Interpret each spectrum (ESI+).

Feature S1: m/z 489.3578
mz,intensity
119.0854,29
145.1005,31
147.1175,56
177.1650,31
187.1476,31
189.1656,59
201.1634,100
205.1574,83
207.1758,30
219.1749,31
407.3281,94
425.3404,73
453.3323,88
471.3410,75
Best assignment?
Likely formula C30H48O5 ([M+H]+, ion C30H49O5+). Likely class: Prenol lipids. (p = 0.96). RT = 378 s.
Assigned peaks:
  425.3404 C29H45O2+ (CH2O2 + H2O lost)
  407.3281 C29H43O+ (CH6O4 lost)
  219.1749 C15H23O+
  207.1758 C14H23O+
  205.1574 C14H21O+
  201.1634 C15H21+
  189.1656 C14H21+
  187.1476 C14H19+
  177.1650 C13H21+
  147.1175 C11H15+
  145.1005 C11H13+
  119.0854 C9H11+

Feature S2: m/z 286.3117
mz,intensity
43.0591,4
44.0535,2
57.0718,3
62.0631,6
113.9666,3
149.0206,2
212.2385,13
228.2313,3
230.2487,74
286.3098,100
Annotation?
Likely formula C18H39NO ([M+H]+, ion C18H40NO+). (p = 0.93). RT = 371 s.
Assigned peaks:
  286.3098 precursor
  230.2487 C14H32NO+ (C4H8 lost)
  212.2385 C14H30N+ (C4H10O lost)

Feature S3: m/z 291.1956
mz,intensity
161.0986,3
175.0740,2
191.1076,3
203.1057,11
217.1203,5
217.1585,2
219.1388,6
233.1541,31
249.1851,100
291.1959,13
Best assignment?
Ion formula C18H27O3+; adduct and structure open. (p = 1.00). RT = 398 s.
Assigned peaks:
  291.1959 precursor
  249.1851 C16H25O2+ (C2H2O lost)
  233.1541 C15H21O2+ (C3H6O lost)
  219.1388 C14H19O2+ (C4H8O lost)
  203.1057 C13H15O2+ (C5H12O lost)
Structure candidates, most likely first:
  COC(=O)CC(O)c1cc(C(C)(C)C)c(O)c(C(C)(C)C)c1 as [M+H-H2O]+, p=8%
  1-(3,5-ditert-butyl-4-hydroxyphenyl)butane-1,3-dione, CC(=O)CC(=O)c1cc(C(C)(C)C)c(O)c(C(C)(C)C)c1 as [M+H]+, p=5%
  not listed, p=87%

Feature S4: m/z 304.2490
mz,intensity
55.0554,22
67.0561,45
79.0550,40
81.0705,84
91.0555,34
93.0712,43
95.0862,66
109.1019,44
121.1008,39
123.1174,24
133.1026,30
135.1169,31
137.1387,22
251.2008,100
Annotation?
Likely formula C16H30O4 ([M+NH4]+, ion C16H34NO4+). (p = 0.94). RT = 351 s.
Assigned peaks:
  251.2008 C16H27O2+ (2 H2O + NH3 lost)
  135.1169 C10H15+
  133.1026 C10H13+
  123.1174 C9H15+
  121.1008 C9H13+
  109.1019 C8H13+
  95.0862 C7H11+
  93.0712 C7H9+
  91.0555 C7H7+
  81.0705 C6H9+
  79.0550 C6H7+
  55.0554 C4H7+

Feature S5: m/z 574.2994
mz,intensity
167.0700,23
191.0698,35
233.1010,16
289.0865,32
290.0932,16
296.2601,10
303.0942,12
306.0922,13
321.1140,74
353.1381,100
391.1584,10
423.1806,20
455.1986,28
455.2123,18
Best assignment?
Ion formula C31H44NO9+; adduct and structure open. Likely class: 2-arylbenzofuran flavonoids. (p = 0.98). RT = 414 s.
Assigned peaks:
  353.1381 C21H21O5+
  306.0922 C22H12NO+
  296.2601 C18H34NO2+
  289.0865 C19H13O3+
  233.1010 C10H17O6+
  191.0698 C11H11O3+
  167.0700 C9H11O3+

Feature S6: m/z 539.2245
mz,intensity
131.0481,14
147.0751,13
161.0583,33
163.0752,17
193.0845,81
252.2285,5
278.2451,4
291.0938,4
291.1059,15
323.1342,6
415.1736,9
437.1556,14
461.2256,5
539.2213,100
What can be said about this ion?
Likely formula C28H36O9 ([M+Na]+, ion C28H36NaO9+). Likely class: Phenols. Another ion of the same compound would help confirm this. (p = 0.92). RT = 374 s.
Assigned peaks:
  539.2213 precursor
  437.1556 C23H26NaO7+
  163.0752 C10H11O2+
  161.0583 C8H10NaO2+

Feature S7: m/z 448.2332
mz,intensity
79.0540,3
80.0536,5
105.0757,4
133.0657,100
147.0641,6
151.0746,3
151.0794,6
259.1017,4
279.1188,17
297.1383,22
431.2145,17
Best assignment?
Ion formula C24H34NO7+; adduct and structure open. (p = 0.98). RT = 375 s.
Assigned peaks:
  147.0641 C6H11O4+
  133.0657 C9H9O+

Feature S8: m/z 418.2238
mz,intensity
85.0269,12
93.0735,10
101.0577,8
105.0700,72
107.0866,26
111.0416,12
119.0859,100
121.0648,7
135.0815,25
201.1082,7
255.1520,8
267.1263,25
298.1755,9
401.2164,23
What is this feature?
Ion formula C23H32NO6+; adduct and structure open. (p = 0.99). RT = 345 s.
Assigned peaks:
  135.0815 C9H11O+
  121.0648 C8H9O+
  119.0859 C9H11+
  107.0866 C8H11+
  105.0700 C8H9+

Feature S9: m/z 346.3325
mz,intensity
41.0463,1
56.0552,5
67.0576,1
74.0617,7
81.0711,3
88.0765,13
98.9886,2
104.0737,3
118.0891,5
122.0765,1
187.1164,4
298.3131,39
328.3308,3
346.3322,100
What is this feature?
Ion formula C20H44NO3+; adduct and structure open. Likely class: Organonitrogen compounds. (p = 1.00). RT = 444 s.
Assigned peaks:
  346.3322 precursor
  298.3131 C19H40NO+ (CH4O2 lost)
  88.0765 C4H10NO+
  81.0711 C6H9+
  74.0617 C3H8NO+
Structure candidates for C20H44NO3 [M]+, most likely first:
  CCCCCCCCCCCCCCCC[N+](O)(CCO)CCO (in silico), p=18%
  not listed, p=82%

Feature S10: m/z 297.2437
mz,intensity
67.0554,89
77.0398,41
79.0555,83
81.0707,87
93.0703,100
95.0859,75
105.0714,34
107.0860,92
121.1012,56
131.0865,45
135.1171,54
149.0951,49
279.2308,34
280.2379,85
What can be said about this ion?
Ion formula C18H33O3+; adduct and structure open. (p = 0.99). RT = 403 s.
Assigned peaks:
  279.2308 C18H31O2+ (H2O lost)
  149.0951 C10H13O+
  135.1171 C10H15+
  131.0865 C10H11+
  121.1012 C9H13+
  107.0860 C8H11+
  105.0714 C8H9+
  95.0859 C7H11+
  93.0703 C7H9+
  81.0707 C6H9+
  79.0555 C6H7+
  77.0398 C6H5+
  67.0554 C5H7+

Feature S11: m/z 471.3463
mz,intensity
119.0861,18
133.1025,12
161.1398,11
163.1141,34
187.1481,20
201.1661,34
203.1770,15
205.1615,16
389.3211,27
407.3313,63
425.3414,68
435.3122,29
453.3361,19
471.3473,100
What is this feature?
Ion formula C30H47O4+; adduct and structure open. Likely class: Prenol lipids. (p = 1.00). RT = 437 s.
Assigned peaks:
  471.3473 precursor
  453.3361 C30H45O3+ (H2O lost)
  425.3414 C29H45O2+ (CH2O2 lost)
  407.3313 C29H43O+ (CH2O2 + H2O lost)
  389.3211 C29H41+ (CH6O4 lost)
  201.1661 C15H21+
  187.1481 C14H19+
  133.1025 C10H13+
  119.0861 C9H11+
Structure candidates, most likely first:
  euscaphic acid, CC1CCC2(C(=O)O)CCC3(C)C(=CCC4C5(C)CC(O)C(O)C(C)(C)C5CCC43C)C2C1(C)O as [M+H-H2O]+, p=24%
  CC1C(O)CC2(C(=O)O)CCC3(C)C(=CCC4C5(C)CC(O)C(O)C(C)(C)C5CCC43C)C2C1C as [M+H-H2O]+, p=7%
  Lup-20(29)-en-28-oic acid, 2,3-dihydroxy-, C=C(C)C1CCC2(C(=O)O)CCC3(C)C(=CCC4C5(C)CC(O)C(O)C(C)(C)C5CCC43C)C12 as [M+H]+, p=3%
  not listed, p=66%

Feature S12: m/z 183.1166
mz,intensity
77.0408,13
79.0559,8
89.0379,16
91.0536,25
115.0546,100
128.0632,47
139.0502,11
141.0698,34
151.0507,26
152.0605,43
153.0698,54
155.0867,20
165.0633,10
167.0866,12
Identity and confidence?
Ion formula C14H15+; adduct and structure open. (p = 0.97). RT = 409 s.
Assigned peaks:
  167.0866 C13H11+ (CH4 lost)
  155.0867 C12H11+ (C2H4 lost)
  153.0698 C12H9+ (C2H6 lost)
  141.0698 C11H9+ (C3H6 lost)
  115.0546 C9H7+ (C5H8 lost)
  91.0536 C7H7+ (C7H8 lost)
  89.0379 C7H5+ (C7H10 lost)
  79.0559 C6H7+

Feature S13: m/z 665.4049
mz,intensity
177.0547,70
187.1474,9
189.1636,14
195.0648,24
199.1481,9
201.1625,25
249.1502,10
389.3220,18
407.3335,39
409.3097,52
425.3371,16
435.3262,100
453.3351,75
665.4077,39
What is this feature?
Likely formula C40H56O8 ([M+H]+, ion C40H57O8+). Likely class: Prenol lipids. (p = 0.97). RT = 418 s.
Assigned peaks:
  665.4077 precursor
  453.3351 C30H45O3+
  435.3262 C30H43O2+
  409.3097 C28H41O2+
  407.3335 C29H43O+
  389.3220 C29H41+
  249.1502 C15H21O3+
  201.1625 C15H21+
  199.1481 C15H19+
  195.0648 C10H11O4+
  189.1636 C14H21+
  187.1474 C14H19+
  177.0547 C10H9O3+
Structure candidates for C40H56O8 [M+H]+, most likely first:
  3-O-trans-Feruloyleuscaphic acid, COc1cc(C=CC(=O)OC2C(O)CC3(C)C(CCC4(C)C3CC=C3C5C(C(=O)O)(CCC(C)C5(C)O)CCC34C)C2(C)C)ccc1O, p=8%
  COc1cc(C=CC(=O)OCC2(C)C(O)CCC3(C)C2CCC2(C)C3CC=C3C4C(C(=O)O)(CCC(C)C4(C)O)CCC32C)ccc1O, p=4%
  not listed, p=88%

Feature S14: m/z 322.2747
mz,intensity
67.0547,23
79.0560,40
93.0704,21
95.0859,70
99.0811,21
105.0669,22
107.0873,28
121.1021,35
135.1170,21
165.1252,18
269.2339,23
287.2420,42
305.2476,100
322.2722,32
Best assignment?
Ion formula C20H36NO2+; adduct and structure open. (p = 1.00). RT = 366 s.
Assigned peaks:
  322.2722 precursor
  305.2476 C20H33O2+ (NH3 lost)
  135.1170 C10H15+
  121.1021 C9H13+
  107.0873 C8H11+
  99.0811 C6H11O+
  95.0859 C7H11+
  93.0704 C7H9+
  67.0547 C5H7+

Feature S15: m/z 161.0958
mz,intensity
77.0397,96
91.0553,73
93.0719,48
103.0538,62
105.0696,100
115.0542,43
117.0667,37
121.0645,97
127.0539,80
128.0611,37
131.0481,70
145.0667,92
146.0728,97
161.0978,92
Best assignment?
Ion formula C11H13O+; adduct and structure open. (p = 1.00). RT = 407 s.
Assigned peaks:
  161.0978 precursor
  145.0667 C10H9O+ (CH4 lost)
  131.0481 C9H7O+ (C2H6 lost)
  127.0539 C10H7+ (CH6O lost)
  121.0645 C8H9O+ (C3H4 lost)
  115.0542 C9H7+ (C2H6O lost)
  105.0696 C8H9+ (C3H4O lost)
  103.0538 C8H7+ (C3H6O lost)
  91.0553 C7H7+ (C4H6O lost)
  77.0397 C6H5+ (C5H8O lost)

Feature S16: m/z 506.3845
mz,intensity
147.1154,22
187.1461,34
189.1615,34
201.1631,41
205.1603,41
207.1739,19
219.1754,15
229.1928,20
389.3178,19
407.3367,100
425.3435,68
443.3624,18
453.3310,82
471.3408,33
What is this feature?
Ion formula C30H52NO5+; adduct and structure open. Likely class: Prenol lipids. (p = 1.00). RT = 378 s.
Assigned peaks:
  425.3435 C29H45O2+ (CH7NO3 lost)
  389.3178 C29H41+
  219.1754 C15H23O+
  207.1739 C14H23O+
  205.1603 C14H21O+
  201.1631 C15H21+

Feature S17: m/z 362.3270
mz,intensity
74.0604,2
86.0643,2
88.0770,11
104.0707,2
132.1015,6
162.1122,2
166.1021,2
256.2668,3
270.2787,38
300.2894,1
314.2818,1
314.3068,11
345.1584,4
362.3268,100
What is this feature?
Ion formula C20H44NO4+; adduct and structure open. Likely class: Organonitrogen compounds. (p = 0.97). RT = 400 s.
Assigned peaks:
  362.3268 precursor
  314.3068 C19H40NO2+ (CH4O2 lost)
  270.2787 C17H36NO+ (C3H8O3 lost)
  162.1122 C7H16NO3+
  132.1015 C6H14NO2+
  104.0707 C4H10NO2+
  88.0770 C4H10NO+
  74.0604 C3H8NO+
Structure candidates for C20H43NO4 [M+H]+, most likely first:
  3-[2,3-dihydroxypropyl(tetradecyl)amino]propane-1,2-diol, CCCCCCCCCCCCCCN(CC(O)CO)CC(O)CO, p=23%
  not listed, p=77%

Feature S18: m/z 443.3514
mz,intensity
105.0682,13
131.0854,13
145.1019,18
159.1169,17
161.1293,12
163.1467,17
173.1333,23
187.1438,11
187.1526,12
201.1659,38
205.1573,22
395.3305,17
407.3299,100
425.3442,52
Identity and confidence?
Ion formula C29H47O3+; adduct and structure open. (p = 0.96). RT = 397 s.
Assigned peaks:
  425.3442 C29H45O2+ (H2O lost)
  407.3299 C29H43O+ (2 H2O lost)
  395.3305 C28H43O+ (CH4O2 lost)
  205.1573 C14H21O+
  201.1659 C15H21+
  173.1333 C13H17+
  159.1169 C12H15+
  145.1019 C11H13+
  131.0854 C10H11+

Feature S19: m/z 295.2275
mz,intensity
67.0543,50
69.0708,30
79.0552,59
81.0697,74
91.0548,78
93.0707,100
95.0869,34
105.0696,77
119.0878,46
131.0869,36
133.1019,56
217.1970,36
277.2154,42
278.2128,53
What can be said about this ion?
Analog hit: Oxandrolone | CC12COC(=O)CC1CCC1C2CCC2(C)C1CCC2(C)O | [M+H]+ | delta -12.0000 | -C. Likely C18H30O3, observed as [M+H]+. Treat the relationship as a lead only. RT = 375 s.
Assigned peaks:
  277.2154 C18H29O2+ (H2O lost)
  217.1970 C16H25+ (C2H6O3 lost)
  133.1019 C10H13+
  131.0869 C10H11+
  105.0696 C8H9+
  95.0869 C7H11+
  93.0707 C7H9+
  91.0548 C7H7+
  81.0697 C6H9+
  79.0552 C6H7+
  69.0708 C5H9+
  67.0543 C5H7+

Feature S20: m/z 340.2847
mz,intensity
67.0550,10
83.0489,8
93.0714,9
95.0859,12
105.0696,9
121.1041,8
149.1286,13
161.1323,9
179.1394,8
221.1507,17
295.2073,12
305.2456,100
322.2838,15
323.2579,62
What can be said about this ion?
Likely formula C20H34O3 ([M+NH4]+, ion C20H38NO3+). (p = 0.75). RT = 386 s.
Assigned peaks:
  323.2579 C20H35O3+ (NH3 lost)
  305.2456 C20H33O2+ (H2O + NH3 lost)
  161.1323 C12H17+
  105.0696 C8H9+
  95.0859 C7H11+
  93.0714 C7H9+
  83.0489 C5H7O+
  67.0550 C5H7+
Structure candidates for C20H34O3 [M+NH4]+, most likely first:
  CCCCCCc1ccc(CCCCCCCCCC(=O)O)o1 (in silico), p=5%
  9-(5-hexyl-3-methylfuran-2-yl)nonanoic acid, CCCCCCc1cc(C)c(CCCCCCCCC(=O)O)o1, p=3%
  9-(5-heptylfuran-2-yl)nonanoic acid, CCCCCCCc1ccc(CCCCCCCCC(=O)O)o1, p=3%
  not listed, p=89%

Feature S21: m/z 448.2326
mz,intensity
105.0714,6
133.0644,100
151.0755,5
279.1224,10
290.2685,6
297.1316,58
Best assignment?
Likely formula C24H30O7 ([M+NH4]+, ion C24H34NO7+). (p = 0.94). RT = 355 s.
Assigned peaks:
  297.1316 C15H21O6+
  279.1224 C15H19O5+
  151.0755 C9H11O2+
  133.0644 C9H9O+
  105.0714 C8H9+

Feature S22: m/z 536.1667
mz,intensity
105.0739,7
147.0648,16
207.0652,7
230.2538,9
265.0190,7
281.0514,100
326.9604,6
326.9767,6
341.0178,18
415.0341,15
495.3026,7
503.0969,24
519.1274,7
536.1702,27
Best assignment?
Not annotated. RT = 354 s

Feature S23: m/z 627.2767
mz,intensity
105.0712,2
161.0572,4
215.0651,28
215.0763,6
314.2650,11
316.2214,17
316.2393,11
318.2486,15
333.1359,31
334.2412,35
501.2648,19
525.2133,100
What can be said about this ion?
Likely formula C32H44O11 ([M+Na]+, ion C32H44NaO11+). Another ion of the same compound would help confirm this. (p = 0.91). RT = 393 s.
Assigned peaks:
  333.1359 C18H21O6+
  215.0763 C6H15O8+
  161.0572 C8H10NaO2+

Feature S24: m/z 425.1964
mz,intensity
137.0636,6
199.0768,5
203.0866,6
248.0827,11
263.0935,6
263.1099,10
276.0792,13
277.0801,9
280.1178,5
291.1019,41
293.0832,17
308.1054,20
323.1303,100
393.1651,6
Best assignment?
Ion formula C25H29O6+; adduct and structure open. (p = 0.96). RT = 375 s.
Assigned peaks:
  323.1303 C20H19O4+
  293.0832 C18H13O4+
  291.1019 C19H15O3+
  263.1099 C18H15O2+
  263.0935 C14H15O5+
  203.0866 C16H11+
  199.0768 C13H11O2+

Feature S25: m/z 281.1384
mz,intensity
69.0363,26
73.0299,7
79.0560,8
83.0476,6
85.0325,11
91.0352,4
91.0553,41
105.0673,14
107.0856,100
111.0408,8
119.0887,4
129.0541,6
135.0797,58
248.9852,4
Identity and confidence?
Ion formula C15H21O5+; adduct and structure open. (p = 1.00). RT = 360 s.
Assigned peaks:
  135.0797 C9H11O+
  129.0541 C6H9O3+
  107.0856 C8H11+
  91.0553 C7H7+
  79.0560 C6H7+
  73.0299 C3H5O2+
Structure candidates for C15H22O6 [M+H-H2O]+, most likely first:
  Cc1ccc(C2OC(CO)C(O)C(C(O)CO)O2)cc1C, p=27%
  Cc1ccc(C2OCC(O)C(C(O)C(O)CO)O2)cc1C, p=9%
  Cc1ccc(C2OCC(O)C(C(O)C(O)CO)O2)c(C)c1, p=7%
  not listed, p=57%

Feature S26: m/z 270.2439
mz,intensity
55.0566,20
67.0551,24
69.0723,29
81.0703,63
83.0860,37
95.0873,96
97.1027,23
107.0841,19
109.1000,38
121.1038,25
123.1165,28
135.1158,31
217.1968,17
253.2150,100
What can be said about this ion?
Ion formula C16H32NO2+; adduct and structure open. (p = 0.99). RT = 369 s.
Assigned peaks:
  253.2150 C16H29O2+ (NH3 lost)
  217.1968 C16H25+ (2 H2O + NH3 lost)
  135.1158 C10H15+
  123.1165 C9H15+
  109.1000 C8H13+
  97.1027 C7H13+
  95.0873 C7H11+
  83.0860 C6H11+
  81.0703 C6H9+
  67.0551 C5H7+

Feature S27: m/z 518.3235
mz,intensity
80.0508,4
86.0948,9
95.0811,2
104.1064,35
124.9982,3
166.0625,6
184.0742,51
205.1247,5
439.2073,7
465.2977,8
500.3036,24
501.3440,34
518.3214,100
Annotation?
Lipid: LPC 18:3 (C26H48NO7P, [M+H]+). RT = 439 s.
Assigned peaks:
  518.3214 precursor
  465.2977 C23H46O7P+ (C3H3N lost)
  205.1247 C13H17O2+
  184.0742 C5H15NO4P+
  166.0625 C5H13NO3P+
  104.1064 C5H14NO+
  80.0508 C5H6N+

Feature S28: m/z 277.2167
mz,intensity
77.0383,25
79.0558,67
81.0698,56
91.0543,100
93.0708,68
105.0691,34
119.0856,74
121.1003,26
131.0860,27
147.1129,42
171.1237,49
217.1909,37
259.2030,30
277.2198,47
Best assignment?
Ion formula C18H29O2+; adduct and structure open. (p = 1.00). RT = 375 s.
Assigned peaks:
  277.2198 precursor
  131.0860 C10H11+
  121.1003 C9H13+
  119.0856 C9H11+
  105.0691 C8H9+
  93.0708 C7H9+
  91.0543 C7H7+
  81.0698 C6H9+
  79.0558 C6H7+
  77.0383 C6H5+
Structure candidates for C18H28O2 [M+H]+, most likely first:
  Bolandiol, CC12CCC3C4CCC(O)C=C4CCC3C1CCC2O, p=7%
  19-Nor-5-androstenediol, CC12CCC3C4CCC(O)CC4=CCC3C1CCC2O, p=4%
  19 norandrosterone, CC12CCC3C4CCC(O)CC4CCC3C1CCC2=O, p=4%
  17beta-hydroxy-5beta-estran-3-one, CC12CCC3C4CCC(=O)CC4CCC3C1CCC2O, p=4%
  not listed, p=81%

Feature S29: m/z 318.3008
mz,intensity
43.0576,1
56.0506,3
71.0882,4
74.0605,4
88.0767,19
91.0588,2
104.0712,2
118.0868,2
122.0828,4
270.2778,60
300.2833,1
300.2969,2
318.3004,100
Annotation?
Ion formula C18H40NO3+; adduct and structure open. (p = 0.99). RT = 404 s.
Assigned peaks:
  318.3004 precursor
  270.2778 C17H36NO+ (CH4O2 lost)
  122.0828 C4H12NO3+
  88.0767 C4H10NO+
  74.0605 C3H8NO+
  56.0506 C3H6N+
Structure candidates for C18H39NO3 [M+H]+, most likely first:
  N,N-bis(2-hydroxyethyl)tetradecan-1-amine oxide, CCCCCCCCCCCCCC[N+]([O-])(CCO)CCO, p=27%
  not listed, p=73%

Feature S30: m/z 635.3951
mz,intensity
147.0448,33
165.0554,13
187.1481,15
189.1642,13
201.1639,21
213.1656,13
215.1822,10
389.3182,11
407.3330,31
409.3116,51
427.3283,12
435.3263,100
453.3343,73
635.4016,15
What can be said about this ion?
Likely formula C39H54O7 ([M+H]+, ion C39H55O7+). Likely class: Prenol lipids. (p = 0.93). RT = 421 s.
Assigned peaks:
  635.4016 precursor
  453.3343 C30H45O3+
  435.3263 C30H43O2+
  409.3116 C28H41O2+
  407.3330 C29H43O+
  389.3182 C29H41+
  213.1656 C16H21+
  201.1639 C15H21+
  189.1642 C14H21+
  187.1481 C14H19+
  165.0554 C9H9O3+
  147.0448 C9H7O2+

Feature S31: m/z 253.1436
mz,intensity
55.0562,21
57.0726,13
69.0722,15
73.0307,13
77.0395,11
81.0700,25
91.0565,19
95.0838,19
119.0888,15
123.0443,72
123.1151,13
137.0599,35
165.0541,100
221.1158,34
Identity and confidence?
Likely formula C14H20O4 ([M+H]+, ion C14H21O4+). (p = 0.97). RT = 398 s.
Assigned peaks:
  221.1158 C13H17O3+ (CH4O lost)
  165.0541 C9H9O3+ (C5H12O lost)
  137.0599 C8H9O2+
  123.0443 C7H7O2+
  81.0700 C6H9+
  77.0395 C6H5+

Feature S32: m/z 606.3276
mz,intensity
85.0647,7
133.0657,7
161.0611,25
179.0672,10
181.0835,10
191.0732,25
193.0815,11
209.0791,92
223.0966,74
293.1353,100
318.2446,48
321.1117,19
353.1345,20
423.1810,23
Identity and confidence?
Ion formula C32H48NO10+; adduct and structure open. (p = 0.95). RT = 418 s.
Assigned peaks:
  321.1117 C20H17O4+
  318.2446 C20H32NO2+
  293.1353 C23H17+
  223.0966 C12H15O4+
  161.0611 C10H9O2+
  133.0657 C9H9O+
  85.0647 C5H9O+

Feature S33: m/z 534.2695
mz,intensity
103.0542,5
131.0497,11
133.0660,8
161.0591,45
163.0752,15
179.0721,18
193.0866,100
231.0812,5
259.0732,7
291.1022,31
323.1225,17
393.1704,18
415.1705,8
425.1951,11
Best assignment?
Likely formula C28H36O9 ([M+NH4]+, ion C28H40NO9+). Likely class: Phenols. (p = 0.99). RT = 375 s.
Assigned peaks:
  425.1951 C25H29O6+
  291.1022 C19H15O3+
  231.0812 C17H11O+
  193.0866 C11H13O3+
  179.0721 C10H11O3+
  163.0752 C10H11O2+
  161.0591 C10H9O2+
  133.0660 C9H9O+
  131.0497 C9H7O+
  103.0542 C8H7+

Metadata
Source given for the study: unidentified soil organisms
Mass spectrometer: TripleTOF 5600
Sample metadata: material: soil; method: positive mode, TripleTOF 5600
Title: Nitrogen deposition soil samples
Keywords: untargeted soil metabolomics
